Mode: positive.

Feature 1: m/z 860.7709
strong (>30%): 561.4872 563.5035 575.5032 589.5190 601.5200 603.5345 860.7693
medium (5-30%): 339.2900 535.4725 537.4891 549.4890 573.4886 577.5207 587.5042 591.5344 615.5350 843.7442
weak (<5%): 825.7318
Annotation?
triacylglycerol; TG 51:3; C54H98O6; [M+NH4]+. Sum composition; the individual chains are not resolved. Observed at 618 s.
Peak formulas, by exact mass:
339.2900: C21H39O3+
535.4725: C34H63O4+
537.4891: C34H65O4+
549.4890: C35H65O4+
561.4872: C36H65O4+
563.5035: C36H67O4+
573.4886: C37H65O4+
575.5032: C37H67O4+
577.5207: C37H69O4+
587.5042: C38H67O4+
589.5190: C38H69O4+
591.5344: C38H71O4+
601.5200: C39H69O4+
603.5345: C39H71O4+
615.5350: C40H71O4+
825.7318: C54H97O5+
843.7442: C54H99O6+
860.7693: C54H102NO6+ precursor

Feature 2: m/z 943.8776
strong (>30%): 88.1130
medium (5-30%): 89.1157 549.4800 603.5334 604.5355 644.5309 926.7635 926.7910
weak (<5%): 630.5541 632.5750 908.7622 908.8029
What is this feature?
Unassigned. Observed at 619 s.

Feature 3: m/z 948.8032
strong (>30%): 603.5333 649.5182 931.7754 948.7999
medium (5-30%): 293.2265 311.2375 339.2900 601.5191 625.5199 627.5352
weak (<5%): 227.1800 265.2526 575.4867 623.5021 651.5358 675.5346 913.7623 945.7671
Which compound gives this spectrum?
Level 3: TG 58:8 | C61H102O6 | [M+NH4]+. Sum composition; the individual chains are not resolved. Observed at 619 s.
Peak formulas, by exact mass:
265.2526: C18H33O+
293.2265: C22H29+
311.2375: C22H31O+
339.2900: C21H39O3+
601.5191: C39H69O4+
603.5333: C39H71O4+
625.5199: C41H69O4+
627.5352: C41H71O4+
649.5182: C43H69O4+
651.5358: C43H71O4+
931.7754: C61H103O6+
948.7999: C61H106NO6+ precursor

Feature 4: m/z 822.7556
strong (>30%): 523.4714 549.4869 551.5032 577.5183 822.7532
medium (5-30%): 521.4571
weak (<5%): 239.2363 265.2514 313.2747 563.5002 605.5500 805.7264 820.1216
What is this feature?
Lipid: TG 48:1 (C51H96O6, [M+NH4]+). Observed at 620 s.
Peak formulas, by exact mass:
521.4571: C33H61O4+
523.4714: C33H63O4+
549.4869: C35H65O4+
551.5032: C35H67O4+
577.5183: C37H69O4+
605.5500: C39H73O4+
805.7264: C51H97O6+
822.7532: C51H100NO6+ precursor

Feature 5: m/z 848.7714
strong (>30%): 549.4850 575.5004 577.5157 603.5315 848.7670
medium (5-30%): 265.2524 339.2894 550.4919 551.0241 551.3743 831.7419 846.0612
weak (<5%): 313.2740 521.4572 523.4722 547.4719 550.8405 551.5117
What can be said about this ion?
Lipid: TG 50:2 (C53H98O6, [M+NH4]+). Observed at 621 s.
Peak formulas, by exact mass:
265.2524: C18H33O+
313.2740: C19H37O3+
339.2894: C21H39O3+
523.4722: C33H63O4+
547.4719: C35H63O4+
549.4850: C35H65O4+
575.5004: C37H67O4+
577.5157: C37H69O4+
603.5315: C39H71O4+
831.7419: C53H99O6+
848.7670: C53H102NO6+ precursor

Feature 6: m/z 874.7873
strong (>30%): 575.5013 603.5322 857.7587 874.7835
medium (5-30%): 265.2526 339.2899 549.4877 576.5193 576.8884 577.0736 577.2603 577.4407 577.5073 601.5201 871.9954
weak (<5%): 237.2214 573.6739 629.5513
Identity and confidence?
triacylglycerol; TG 52:3; C55H100O6; [M+NH4]+. Only the total of carbons and double bonds is known. Observed at 621 s.
Peak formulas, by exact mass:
237.2214: C16H29O+
265.2526: C18H33O+
339.2899: C21H39O3+
549.4877: C35H65O4+
575.5013: C37H67O4+
576.5193: C33H70NO6+
601.5201: C39H69O4+
603.5322: C39H71O4+
629.5513: C41H73O4+
857.7587: C55H101O6+
874.7835: C55H104NO6+ precursor

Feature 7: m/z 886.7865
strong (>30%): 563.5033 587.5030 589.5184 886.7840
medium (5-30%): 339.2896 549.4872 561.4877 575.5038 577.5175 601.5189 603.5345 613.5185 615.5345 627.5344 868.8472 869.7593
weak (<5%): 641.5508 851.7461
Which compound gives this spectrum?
triacylglycerol; TG 53:4; C56H100O6; [M+NH4]+. Observed at 621 s.
Peak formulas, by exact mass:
339.2896: C21H39O3+
549.4872: C35H65O4+
561.4877: C36H65O4+
563.5033: C36H67O4+
575.5038: C37H67O4+
577.5175: C37H69O4+
587.5030: C38H67O4+
589.5184: C38H69O4+
601.5189: C39H69O4+
603.5345: C39H71O4+
613.5185: C40H69O4+
615.5345: C40H71O4+
627.5344: C41H71O4+
641.5508: C42H73O4+
851.7461: C56H99O5+
869.7593: C56H101O6+
886.7840: C56H104NO6+ precursor

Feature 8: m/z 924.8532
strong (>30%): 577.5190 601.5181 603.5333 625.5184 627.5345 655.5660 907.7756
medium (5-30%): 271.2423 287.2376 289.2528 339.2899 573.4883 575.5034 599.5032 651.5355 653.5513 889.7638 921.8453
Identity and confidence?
No confident match or formula. Observed at 624 s.

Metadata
Source: Homo sapiens
Study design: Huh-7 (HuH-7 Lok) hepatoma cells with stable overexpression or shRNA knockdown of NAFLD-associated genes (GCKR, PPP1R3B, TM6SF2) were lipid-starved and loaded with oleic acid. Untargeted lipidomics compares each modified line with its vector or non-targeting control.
Sample metadata: medium: delipidated serum DMEM; treatment: oleic acid 200 uM; material: cultured hepatoma cells; method: positive mode QTOF lipidomics; time: 24 h; genotype: non-targeting shRNA control; strain: HuH-7 Lok
Project: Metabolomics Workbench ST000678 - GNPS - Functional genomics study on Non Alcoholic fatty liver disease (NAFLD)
